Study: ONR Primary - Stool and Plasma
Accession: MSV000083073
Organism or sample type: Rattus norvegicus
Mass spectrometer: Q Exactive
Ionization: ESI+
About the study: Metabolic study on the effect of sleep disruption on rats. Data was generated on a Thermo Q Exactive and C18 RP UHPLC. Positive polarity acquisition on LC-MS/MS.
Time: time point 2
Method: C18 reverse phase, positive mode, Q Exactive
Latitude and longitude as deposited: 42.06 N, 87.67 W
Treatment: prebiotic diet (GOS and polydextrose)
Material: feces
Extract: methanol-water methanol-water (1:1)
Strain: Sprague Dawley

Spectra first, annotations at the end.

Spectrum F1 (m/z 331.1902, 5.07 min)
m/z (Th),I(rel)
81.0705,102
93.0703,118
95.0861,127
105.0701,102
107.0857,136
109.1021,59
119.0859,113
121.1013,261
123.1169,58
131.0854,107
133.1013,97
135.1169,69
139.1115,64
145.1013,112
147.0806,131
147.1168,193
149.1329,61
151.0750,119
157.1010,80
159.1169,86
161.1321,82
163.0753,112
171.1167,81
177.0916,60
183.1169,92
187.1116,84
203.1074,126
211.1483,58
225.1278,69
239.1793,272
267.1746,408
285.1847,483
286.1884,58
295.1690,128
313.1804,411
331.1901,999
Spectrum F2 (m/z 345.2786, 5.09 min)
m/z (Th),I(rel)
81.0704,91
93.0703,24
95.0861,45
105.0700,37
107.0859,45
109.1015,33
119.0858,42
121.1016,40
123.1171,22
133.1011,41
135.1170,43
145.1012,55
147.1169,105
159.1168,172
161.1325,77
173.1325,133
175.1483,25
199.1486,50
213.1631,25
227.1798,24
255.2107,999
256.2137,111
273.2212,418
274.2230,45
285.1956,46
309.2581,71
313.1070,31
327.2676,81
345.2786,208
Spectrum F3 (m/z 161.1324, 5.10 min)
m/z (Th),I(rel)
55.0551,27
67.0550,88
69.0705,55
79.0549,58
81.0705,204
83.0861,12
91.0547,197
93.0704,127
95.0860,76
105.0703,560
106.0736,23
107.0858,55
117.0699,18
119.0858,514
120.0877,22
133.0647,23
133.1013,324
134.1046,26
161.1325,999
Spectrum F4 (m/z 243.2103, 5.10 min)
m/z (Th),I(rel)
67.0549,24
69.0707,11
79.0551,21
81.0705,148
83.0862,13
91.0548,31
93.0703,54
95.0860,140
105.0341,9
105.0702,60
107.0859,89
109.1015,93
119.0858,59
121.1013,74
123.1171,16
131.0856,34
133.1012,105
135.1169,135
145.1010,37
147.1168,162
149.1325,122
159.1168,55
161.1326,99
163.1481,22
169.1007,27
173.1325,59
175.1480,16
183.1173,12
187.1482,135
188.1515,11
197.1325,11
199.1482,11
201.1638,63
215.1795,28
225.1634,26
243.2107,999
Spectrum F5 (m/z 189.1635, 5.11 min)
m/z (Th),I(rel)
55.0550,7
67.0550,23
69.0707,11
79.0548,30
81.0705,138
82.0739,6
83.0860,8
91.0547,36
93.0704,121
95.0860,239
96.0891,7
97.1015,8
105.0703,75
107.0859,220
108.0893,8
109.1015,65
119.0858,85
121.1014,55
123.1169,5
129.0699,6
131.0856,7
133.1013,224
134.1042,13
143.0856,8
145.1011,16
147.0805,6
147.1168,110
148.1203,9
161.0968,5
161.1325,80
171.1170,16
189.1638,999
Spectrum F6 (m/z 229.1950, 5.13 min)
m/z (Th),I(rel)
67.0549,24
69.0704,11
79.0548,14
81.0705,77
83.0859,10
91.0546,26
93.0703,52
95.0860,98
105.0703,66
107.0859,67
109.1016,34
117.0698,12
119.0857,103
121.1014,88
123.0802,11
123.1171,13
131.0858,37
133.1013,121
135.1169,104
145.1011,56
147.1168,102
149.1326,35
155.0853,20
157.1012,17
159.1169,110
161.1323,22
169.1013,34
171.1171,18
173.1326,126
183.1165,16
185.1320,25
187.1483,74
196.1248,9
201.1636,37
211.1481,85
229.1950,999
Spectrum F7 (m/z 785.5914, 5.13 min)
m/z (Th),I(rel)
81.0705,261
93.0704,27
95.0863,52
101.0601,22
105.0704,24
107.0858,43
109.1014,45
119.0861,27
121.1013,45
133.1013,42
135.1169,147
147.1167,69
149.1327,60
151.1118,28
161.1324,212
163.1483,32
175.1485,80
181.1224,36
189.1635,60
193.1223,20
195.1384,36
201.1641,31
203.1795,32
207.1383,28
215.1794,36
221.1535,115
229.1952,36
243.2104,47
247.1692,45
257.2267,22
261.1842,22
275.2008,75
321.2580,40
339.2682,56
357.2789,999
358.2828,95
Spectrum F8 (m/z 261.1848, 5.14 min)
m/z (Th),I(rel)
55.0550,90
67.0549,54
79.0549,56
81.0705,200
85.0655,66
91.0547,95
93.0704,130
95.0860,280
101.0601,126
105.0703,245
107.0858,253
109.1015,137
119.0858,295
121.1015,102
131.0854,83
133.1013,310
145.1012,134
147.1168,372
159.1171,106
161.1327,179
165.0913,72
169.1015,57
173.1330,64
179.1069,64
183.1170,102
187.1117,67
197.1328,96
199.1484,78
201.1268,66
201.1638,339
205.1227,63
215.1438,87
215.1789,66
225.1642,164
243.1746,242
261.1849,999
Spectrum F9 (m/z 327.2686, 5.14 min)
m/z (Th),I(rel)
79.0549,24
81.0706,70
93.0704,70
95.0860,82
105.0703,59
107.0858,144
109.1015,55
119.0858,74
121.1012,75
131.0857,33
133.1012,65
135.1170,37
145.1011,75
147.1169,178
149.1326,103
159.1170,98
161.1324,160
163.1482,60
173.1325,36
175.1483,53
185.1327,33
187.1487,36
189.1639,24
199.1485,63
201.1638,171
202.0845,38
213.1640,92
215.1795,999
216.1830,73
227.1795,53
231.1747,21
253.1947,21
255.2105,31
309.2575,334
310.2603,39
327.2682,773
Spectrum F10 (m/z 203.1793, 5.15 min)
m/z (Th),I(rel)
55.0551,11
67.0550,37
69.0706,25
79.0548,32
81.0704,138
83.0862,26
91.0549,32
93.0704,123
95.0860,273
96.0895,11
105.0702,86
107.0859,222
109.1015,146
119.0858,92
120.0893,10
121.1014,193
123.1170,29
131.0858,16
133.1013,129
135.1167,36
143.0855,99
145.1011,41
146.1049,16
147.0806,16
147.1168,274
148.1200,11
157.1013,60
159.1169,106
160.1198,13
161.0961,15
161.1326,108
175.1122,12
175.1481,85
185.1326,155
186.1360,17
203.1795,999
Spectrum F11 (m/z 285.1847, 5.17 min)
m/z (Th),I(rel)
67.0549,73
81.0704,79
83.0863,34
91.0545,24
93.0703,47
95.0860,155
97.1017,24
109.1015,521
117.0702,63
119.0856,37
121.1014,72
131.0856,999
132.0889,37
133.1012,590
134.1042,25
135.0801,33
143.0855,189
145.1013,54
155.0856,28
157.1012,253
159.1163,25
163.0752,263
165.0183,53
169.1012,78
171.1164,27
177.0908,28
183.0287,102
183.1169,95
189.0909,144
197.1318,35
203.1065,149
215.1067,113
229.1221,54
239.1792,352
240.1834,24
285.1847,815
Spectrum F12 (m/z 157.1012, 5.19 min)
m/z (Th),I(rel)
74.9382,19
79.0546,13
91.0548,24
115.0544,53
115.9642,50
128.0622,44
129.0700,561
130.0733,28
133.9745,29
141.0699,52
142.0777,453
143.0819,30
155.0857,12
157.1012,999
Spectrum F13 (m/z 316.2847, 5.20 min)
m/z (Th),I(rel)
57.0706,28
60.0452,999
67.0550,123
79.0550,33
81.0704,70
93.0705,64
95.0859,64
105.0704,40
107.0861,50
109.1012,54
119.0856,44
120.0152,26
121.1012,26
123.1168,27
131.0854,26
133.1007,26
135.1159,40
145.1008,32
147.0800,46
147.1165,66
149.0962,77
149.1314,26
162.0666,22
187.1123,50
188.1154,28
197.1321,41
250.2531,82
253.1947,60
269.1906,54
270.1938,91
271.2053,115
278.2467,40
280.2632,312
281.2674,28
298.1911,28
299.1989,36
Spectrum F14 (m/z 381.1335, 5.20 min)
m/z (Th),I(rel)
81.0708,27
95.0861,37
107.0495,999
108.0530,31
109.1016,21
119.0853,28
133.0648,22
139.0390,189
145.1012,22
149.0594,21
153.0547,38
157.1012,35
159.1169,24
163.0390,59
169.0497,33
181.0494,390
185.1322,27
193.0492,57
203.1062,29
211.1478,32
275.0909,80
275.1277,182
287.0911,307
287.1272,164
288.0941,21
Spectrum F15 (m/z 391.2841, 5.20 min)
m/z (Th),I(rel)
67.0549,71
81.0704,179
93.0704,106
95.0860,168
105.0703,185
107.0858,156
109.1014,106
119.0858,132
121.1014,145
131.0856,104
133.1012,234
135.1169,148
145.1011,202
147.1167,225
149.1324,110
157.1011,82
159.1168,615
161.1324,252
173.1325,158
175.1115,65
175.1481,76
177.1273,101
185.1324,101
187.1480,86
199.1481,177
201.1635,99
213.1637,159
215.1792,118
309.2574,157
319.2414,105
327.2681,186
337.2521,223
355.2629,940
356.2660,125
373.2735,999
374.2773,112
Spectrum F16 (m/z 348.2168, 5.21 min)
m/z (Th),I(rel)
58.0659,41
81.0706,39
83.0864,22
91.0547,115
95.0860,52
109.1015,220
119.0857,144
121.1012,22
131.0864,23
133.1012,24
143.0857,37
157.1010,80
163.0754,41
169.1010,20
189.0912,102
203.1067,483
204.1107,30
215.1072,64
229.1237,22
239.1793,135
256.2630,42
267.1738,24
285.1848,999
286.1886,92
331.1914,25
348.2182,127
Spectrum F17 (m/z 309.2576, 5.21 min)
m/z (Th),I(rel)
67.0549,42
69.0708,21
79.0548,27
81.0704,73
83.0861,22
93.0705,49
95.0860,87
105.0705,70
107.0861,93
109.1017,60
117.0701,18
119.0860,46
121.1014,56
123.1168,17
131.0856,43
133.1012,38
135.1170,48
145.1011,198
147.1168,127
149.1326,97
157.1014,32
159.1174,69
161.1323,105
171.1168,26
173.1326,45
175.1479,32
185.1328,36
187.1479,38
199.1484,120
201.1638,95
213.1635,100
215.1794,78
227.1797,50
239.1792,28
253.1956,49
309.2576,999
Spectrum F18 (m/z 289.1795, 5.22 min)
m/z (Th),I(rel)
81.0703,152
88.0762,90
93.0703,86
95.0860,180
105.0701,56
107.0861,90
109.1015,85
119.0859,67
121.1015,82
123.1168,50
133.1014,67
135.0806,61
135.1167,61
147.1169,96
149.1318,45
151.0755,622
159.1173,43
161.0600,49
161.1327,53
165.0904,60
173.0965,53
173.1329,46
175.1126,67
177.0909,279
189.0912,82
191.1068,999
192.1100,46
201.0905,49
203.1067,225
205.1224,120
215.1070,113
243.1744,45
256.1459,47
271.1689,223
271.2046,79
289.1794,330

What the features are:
F1 (331.1902): Ion formula C20H27O4+; adduct and structure open. (p = 1.00).
Assigned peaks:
  331.1901 = precursor
  313.1804 = C20H25O3+ (H2O lost)
  295.1690 = C20H23O2+ (2 H2O lost)
  285.1847 = C19H25O2+ (CH2O2 lost)
  267.1746 = C19H23O+ (CH2O2 + H2O lost)
  239.1793 = C18H23+ (C2H4O4 lost)
  225.1278 = C16H17O+
  211.1483 = C16H19+
  203.1074 = C13H15O2+
  187.1116 = C13H15O+
  183.1169 = C14H15+
  177.0916 = C11H13O2+
  171.1167 = C13H15+
  163.0753 = C10H11O2+
  161.1321 = C12H17+
  159.1169 = C12H15+
  157.1010 = C12H13+
  151.0750 = C9H11O2+
  149.1329 = C11H17+
  147.1168 = C11H15+
  147.0806 = C10H11O+
  145.1013 = C11H13+
  139.1115 = C9H15O+
  135.1169 = C10H15+
  133.1013 = C10H13+
  131.0854 = C10H11+
  123.1169 = C9H15+
  121.1013 = C9H13+
  119.0859 = C9H11+
  109.1021 = C8H13+
  107.0857 = C8H11+
  105.0701 = C8H9+
  95.0861 = C7H11+
  93.0703 = C7H9+
  81.0705 = C6H9+
F2 (345.2786): Ion formula C23H37O2+; adduct and structure open. Likely class: Steroids and steroid derivatives.
Assigned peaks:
  345.2786 = precursor
  327.2676 = C23H35O+ (H2O lost)
  309.2581 = C23H33+ (2 H2O lost)
  273.2212 = C19H29O+ (C4H8O lost)
  255.2107 = C19H27+ (C4H10O2 lost)
  199.1486 = C15H19+
  173.1325 = C13H17+
  161.1325 = C12H17+
  159.1168 = C12H15+
  147.1169 = C11H15+
  145.1012 = C11H13+
  135.1170 = C10H15+
  133.1011 = C10H13+
  121.1016 = C9H13+
  119.0858 = C9H11+
  107.0859 = C8H11+
  95.0861 = C7H11+
  81.0704 = C6H9+
F3 (161.1324): Ion formula C12H17+; adduct and structure open. Possibly an in-source product of F7.
Assigned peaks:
  161.1325 = precursor
  133.1013 = C10H13+ (C2H4 lost)
  119.0858 = C9H11+ (C3H6 lost)
  107.0858 = C8H11+ (C4H6 lost)
  105.0703 = C8H9+ (C4H8 lost)
  95.0860 = C7H11+ (C5H6 lost)
  93.0704 = C7H9+ (C5H8 lost)
  91.0547 = C7H7+ (C5H10 lost)
  81.0705 = C6H9+ (C6H8 lost)
  79.0549 = C6H7+ (C6H10 lost)
  69.0705 = C5H9+ (C7H8 lost)
  67.0550 = C5H7+ (C7H10 lost)
  55.0551 = C4H7+
F4 (243.2103): Ion formula C18H27+; adduct and structure open. (p = 1.00).
Assigned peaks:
  243.2107 = precursor
  215.1795 = C16H23+ (C2H4 lost)
  201.1638 = C15H21+ (C3H6 lost)
  199.1482 = C15H19+ (C3H8 lost)
  187.1482 = C14H19+ (C4H8 lost)
  175.1480 = C13H19+ (C5H8 lost)
  173.1325 = C13H17+ (C5H10 lost)
  163.1481 = C12H19+ (C6H8 lost)
  161.1326 = C12H17+ (C6H10 lost)
  159.1168 = C12H15+ (C6H12 lost)
  149.1325 = C11H17+ (C7H10 lost)
  147.1168 = C11H15+ (C7H12 lost)
  145.1010 = C11H13+ (C7H14 lost)
  135.1169 = C10H15+
  133.1012 = C10H13+
  131.0856 = C10H11+
  123.1171 = C9H15+
  121.1013 = C9H13+
  119.0858 = C9H11+
  109.1015 = C8H13+
  107.0859 = C8H11+
  105.0702 = C8H9+
  95.0860 = C7H11+
  93.0703 = C7H9+
  91.0548 = C7H7+
  83.0862 = C6H11+
  81.0705 = C6H9+
  79.0551 = C6H7+
  69.0707 = C5H9+
  67.0549 = C5H7+
F5 (189.1635): Ion formula C14H21+; adduct and structure open. (p = 1.00).
Assigned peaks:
  189.1638 = precursor
  161.1325 = C12H17+ (C2H4 lost)
  147.1168 = C11H15+ (C3H6 lost)
  145.1011 = C11H13+ (C3H8 lost)
  133.1013 = C10H13+ (C4H8 lost)
  121.1014 = C9H13+ (C5H8 lost)
  119.0858 = C9H11+ (C5H10 lost)
  109.1015 = C8H13+ (C6H8 lost)
  107.0859 = C8H11+ (C6H10 lost)
  105.0703 = C8H9+ (C6H12 lost)
  95.0860 = C7H11+ (C7H10 lost)
  93.0704 = C7H9+ (C7H12 lost)
  91.0547 = C7H7+ (C7H14 lost)
  81.0705 = C6H9+
  79.0548 = C6H7+
  69.0707 = C5H9+
  67.0550 = C5H7+
F6 (229.1950): Ion formula C17H25+; adduct and structure open.
Assigned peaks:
  229.1950 = precursor
  201.1636 = C15H21+ (C2H4 lost)
  187.1483 = C14H19+ (C3H6 lost)
  185.1320 = C14H17+ (C3H8 lost)
  173.1326 = C13H17+ (C4H8 lost)
  171.1171 = C13H15+ (C4H10 lost)
  161.1323 = C12H17+ (C5H8 lost)
  159.1169 = C12H15+ (C5H10 lost)
  157.1012 = C12H13+ (C5H12 lost)
  149.1326 = C11H17+ (C6H8 lost)
  147.1168 = C11H15+ (C6H10 lost)
  145.1011 = C11H13+ (C6H12 lost)
  135.1169 = C10H15+ (C7H10 lost)
  133.1013 = C10H13+ (C7H12 lost)
  131.0858 = C10H11+ (C7H14 lost)
  123.1171 = C9H15+
  121.1014 = C9H13+
  119.0857 = C9H11+
  117.0698 = C9H9+
  109.1016 = C8H13+
  107.0859 = C8H11+
  105.0703 = C8H9+
  95.0860 = C7H11+
  93.0703 = C7H9+
  91.0546 = C7H7+
  83.0859 = C6H11+
  81.0705 = C6H9+
  79.0548 = C6H7+
  69.0704 = C5H9+
  67.0549 = C5H7+
F7 (785.5914): Ion formula C48H81O8+; adduct and structure open. Likely class: Steroids and steroid derivatives. (p = 1.00).
Structure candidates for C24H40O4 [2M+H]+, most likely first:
  Hyodeoxycholic acid, CC(CCC(=O)O)C1CCC2C3CC(O)C4CC(O)CCC4(C)C3CCC12C 30%
  ChenoDeoxyCholic acid, CC(CCC(=O)O)C1CCC2C3C(O)CC4CC(O)CCC4(C)C3CCC12C 12%
  CC(CCC(=O)O)C1CCC2C3CCC4CC(O)CCC4(C)C3C(O)CC12C 4%
  something else 54%
Assigned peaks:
  357.2789 = C24H37O2+
  339.2682 = C24H35O+
  275.2008 = C18H27O2+
  247.1692 = C16H23O2+
  243.2104 = C18H27+
  221.1535 = C14H21O2+
  189.1635 = C14H21+
  175.1485 = C13H19+
  161.1324 = C12H17+
  149.1327 = C11H17+
  147.1167 = C11H15+
  135.1169 = C10H15+
  133.1013 = C10H13+
  121.1013 = C9H13+
  109.1014 = C8H13+
  107.0858 = C8H11+
  95.0863 = C7H11+
  81.0705 = C6H9+
F8 (261.1848): Ion formula C17H25O2+; adduct and structure open.
Assigned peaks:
  261.1849 = precursor
  243.1746 = C17H23O+ (H2O lost)
  225.1642 = C17H21+ (2 H2O lost)
  215.1789 = C16H23+ (CH2O2 lost)
  215.1438 = C15H19O+ (C2H6O lost)
  205.1227 = C13H17O2+ (C4H8 lost)
  201.1638 = C15H21+ (C2H4O2 lost)
  201.1268 = C14H17O+ (C3H8O lost)
  199.1484 = C15H19+ (C2H6O2 lost)
  197.1328 = C15H17+ (C2H8O2 lost)
  187.1117 = C13H15O+ (C4H10O lost)
  183.1170 = C14H15+ (C3H10O2 lost)
  179.1069 = C11H15O2+ (C6H10 lost)
  173.1330 = C13H17+ (C4H8O2 lost)
  165.0913 = C10H13O2+ (C7H12 lost)
  161.1327 = C12H17+
  159.1171 = C12H15+
  147.1168 = C11H15+
  145.1012 = C11H13+
  133.1013 = C10H13+
  131.0854 = C10H11+
  121.1015 = C9H13+
  119.0858 = C9H11+
  109.1015 = C8H13+
  107.0858 = C8H11+
  105.0703 = C8H9+
  101.0601 = C5H9O2+
  95.0860 = C7H11+
  93.0704 = C7H9+
  91.0547 = C7H7+
  85.0655 = C5H9O+
  81.0705 = C6H9+
  79.0549 = C6H7+
  67.0549 = C5H7+
  55.0550 = C4H7+
F9 (327.2686): Ion formula C23H35O+; adduct and structure open. (p = 1.00).
Assigned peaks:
  327.2682 = precursor
  309.2575 = C23H33+ (H2O lost)
  227.1795 = C17H23+
  215.1795 = C16H23+
  213.1640 = C16H21+
  201.1638 = C15H21+
  199.1485 = C15H19+
  175.1483 = C13H19+
  163.1482 = C12H19+
  161.1324 = C12H17+
  159.1170 = C12H15+
  149.1326 = C11H17+
  147.1169 = C11H15+
  145.1011 = C11H13+
  133.1012 = C10H13+
  121.1012 = C9H13+
  119.0858 = C9H11+
  109.1015 = C8H13+
  107.0858 = C8H11+
  105.0703 = C8H9+
  95.0860 = C7H11+
  93.0704 = C7H9+
  81.0706 = C6H9+
F10 (203.1793): Ion formula C15H23+; adduct and structure open. (p = 1.00).
Assigned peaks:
  203.1795 = precursor
  175.1481 = C13H19+ (C2H4 lost)
  161.1326 = C12H17+ (C3H6 lost)
  159.1169 = C12H15+ (C3H8 lost)
  147.1168 = C11H15+ (C4H8 lost)
  145.1011 = C11H13+ (C4H10 lost)
  135.1167 = C10H15+ (C5H8 lost)
  133.1013 = C10H13+ (C5H10 lost)
  131.0858 = C10H11+ (C5H12 lost)
  123.1170 = C9H15+ (C6H8 lost)
  121.1014 = C9H13+ (C6H10 lost)
  119.0858 = C9H11+ (C6H12 lost)
  109.1015 = C8H13+ (C7H10 lost)
  107.0859 = C8H11+ (C7H12 lost)
  105.0702 = C8H9+ (C7H14 lost)
  95.0860 = C7H11+
  93.0704 = C7H9+
  91.0549 = C7H7+
  83.0862 = C6H11+
  81.0704 = C6H9+
  79.0548 = C6H7+
  69.0706 = C5H9+
  67.0550 = C5H7+
  55.0551 = C4H7+
F11 (285.1847): Ion formula C19H25O2+; adduct and structure open. (p = 1.00).
Assigned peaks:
  285.1847 = precursor
  239.1792 = C18H23+ (CH2O2 lost)
  229.1221 = C15H17O2+ (C4H8 lost)
  215.1067 = C14H15O2+ (C5H10 lost)
  203.1065 = C13H15O2+ (C6H10 lost)
  189.0909 = C12H13O2+ (C7H12 lost)
  183.1169 = C14H15+
  169.1012 = C13H13+
  163.0752 = C10H11O2+
  157.1012 = C12H13+
  145.1013 = C11H13+
  143.0855 = C11H11+
  133.1012 = C10H13+
  131.0856 = C10H11+
  121.1014 = C9H13+
  117.0702 = C9H9+
  109.1015 = C8H13+
  95.0860 = C7H11+
  93.0703 = C7H9+
  81.0704 = C6H9+
  67.0549 = C5H7+
F12 (157.1012): Ion formula C12H13+; adduct and structure open.
Assigned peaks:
  157.1012 = precursor
  142.0777 = C11H10+•
  141.0699 = C11H9+ (CH4 lost)
  129.0700 = C10H9+ (C2H4 lost)
  115.0544 = C9H7+ (C3H6 lost)
  91.0548 = C7H7+ (C5H6 lost)
F13 (316.2847): Likely formula C18H37NO3 ([M+H]+, ion C18H38NO3+). (p = 0.96).
Assigned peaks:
  280.2632 = C18H34NO+ (2 H2O lost)
  250.2531 = C17H32N+ (CH6O3 lost)
  149.0962 = C10H13O+
  147.1165 = C11H15+
  119.0856 = C9H11+
  109.1012 = C8H13+
  107.0861 = C8H11+
  105.0704 = C8H9+
  95.0859 = C7H11+
  93.0705 = C7H9+
  81.0704 = C6H9+
  67.0550 = C5H7+
  60.0452 = C2H6NO+
F14 (381.1335): Likely formula C22H20O6 ([M+H]+, ion C22H21O6+).
Structure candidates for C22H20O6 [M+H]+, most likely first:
  O=C(CCc1ccc(O)cc1)c1c(O)cc(O)c(Cc2ccccc2O)c1O (in silico) 17%
  CC(=O)c1c(O)c(Cc2ccccc2O)c(O)c(Cc2ccccc2O)c1O 4%
  something else 79%
Assigned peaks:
  287.0911 = C16H15O5+ (C6H6O lost)
  275.0909 = C15H15O5+
  193.0492 = C10H9O4+
  181.0494 = C9H9O4+
  163.0390 = C9H7O3+
  139.0390 = C7H7O3+
  107.0495 = C7H7O+
F15 (391.2841): Likely formula C24H38O4 ([M+H]+, ion C24H39O4+). Likely class: Steroids and steroid derivatives. (p = 0.81).
Structure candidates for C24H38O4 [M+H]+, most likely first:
  CC(CCC(=O)O)C1CCC2C3CC(=O)C4CC(O)CCC4(C)C3CCC12C 9%
  3beta,7beta-Dihydroxychol-5-en-24-oic Acid, CC(CCC(=O)O)C1CCC2C3C(O)C=C4CC(O)CCC4(C)C3CCC12C 5%
  something else 86%
Assigned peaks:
  373.2735 = C24H37O3+ (H2O lost)
  355.2629 = C24H35O2+ (2 H2O lost)
  337.2521 = C24H33O+ (3 H2O lost)
  327.2681 = C23H35O+ (CH2O2 + H2O lost)
  319.2414 = C24H31+ (H8O4 lost)
  309.2574 = C23H33+ (CH6O4 lost)
  215.1792 = C16H23+
  213.1637 = C16H21+
  201.1635 = C15H21+
  199.1481 = C15H19+
  187.1480 = C14H19+
  185.1324 = C14H17+
  177.1273 = C12H17O+
  175.1481 = C13H19+
  175.1115 = C12H15O+
  173.1325 = C13H17+
  161.1324 = C12H17+
  159.1168 = C12H15+
  157.1011 = C12H13+
  149.1324 = C11H17+
  147.1167 = C11H15+
  145.1011 = C11H13+
  135.1169 = C10H15+
  133.1012 = C10H13+
  131.0856 = C10H11+
  121.1014 = C9H13+
  119.0858 = C9H11+
  109.1014 = C8H13+
  107.0858 = C8H11+
  105.0703 = C8H9+
  95.0860 = C7H11+
  93.0704 = C7H9+
  81.0704 = C6H9+
  67.0549 = C5H7+
F16 (348.2168): Likely formula C20H26O4 ([M+NH4]+, ion C20H30NO4+). Likely class: Prenol lipids.
Structure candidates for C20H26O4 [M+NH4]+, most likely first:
  CC(C(=O)O)c1ccc2c(c1)CCC1C(C)(C(=O)O)CCCC21C 36%
  something else 64%
Assigned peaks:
  348.2182 = precursor
  285.1848 = C19H25O2+ (CH5NO2 lost)
  239.1793 = C18H23+
  215.1072 = C14H15O2+
  203.1067 = C13H15O2+
  189.0912 = C12H13O2+
  163.0754 = C10H11O2+
  157.1010 = C12H13+
  119.0857 = C9H11+
  109.1015 = C8H13+
  95.0860 = C7H11+
  91.0547 = C7H7+
F17 (309.2576): Ion formula C23H33+; adduct and structure open.
Assigned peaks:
  309.2576 = precursor
  253.1956 = C19H25+ (C4H8 lost)
  239.1792 = C18H23+ (C5H10 lost)
  227.1797 = C17H23+ (C6H10 lost)
  215.1794 = C16H23+ (C7H10 lost)
  213.1635 = C16H21+ (C7H12 lost)
  201.1638 = C15H21+
  199.1484 = C15H19+
  187.1479 = C14H19+
  185.1328 = C14H17+
  175.1479 = C13H19+
  173.1326 = C13H17+
  171.1168 = C13H15+
  161.1323 = C12H17+
  159.1174 = C12H15+
  157.1014 = C12H13+
  149.1326 = C11H17+
  147.1168 = C11H15+
  145.1011 = C11H13+
  135.1170 = C10H15+
  133.1012 = C10H13+
  131.0856 = C10H11+
  123.1168 = C9H15+
  121.1014 = C9H13+
  119.0860 = C9H11+
  117.0701 = C9H9+
  109.1017 = C8H13+
  107.0861 = C8H11+
  105.0705 = C8H9+
  95.0860 = C7H11+
  93.0705 = C7H9+
  83.0861 = C6H11+
  81.0704 = C6H9+
  79.0548 = C6H7+
  69.0708 = C5H9+
  67.0549 = C5H7+
F18 (289.1795): Ion formula C18H25O3+; adduct and structure open.
Assigned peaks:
  289.1794 = precursor
  271.1689 = C18H23O2+ (H2O lost)
  243.1744 = C17H23O+ (CH2O2 lost)
  215.1070 = C14H15O2+ (C4H10O lost)
  205.1224 = C13H17O2+ (C5H8O lost)
  203.1067 = C13H15O2+ (C5H10O lost)
  201.0905 = C13H13O2+ (C5H12O lost)
  191.1068 = C12H15O2+ (C6H10O lost)
  189.0912 = C12H13O2+
  177.0909 = C11H13O2+
  175.1126 = C12H15O+
  173.1329 = C13H17+
  173.0965 = C12H13O+
  165.0904 = C10H13O2+
  161.1327 = C12H17+
  161.0600 = C10H9O2+
  159.1173 = C12H15+
  151.0755 = C9H11O2+
  149.1318 = C11H17+
  147.1169 = C11H15+
  135.1167 = C10H15+
  135.0806 = C9H11O+
  133.1014 = C10H13+
  123.1168 = C9H15+
  121.1015 = C9H13+
  119.0859 = C9H11+
  109.1015 = C8H13+
  107.0861 = C8H11+
  105.0701 = C8H9+
  95.0860 = C7H11+
  93.0703 = C7H9+
  81.0703 = C6H9+
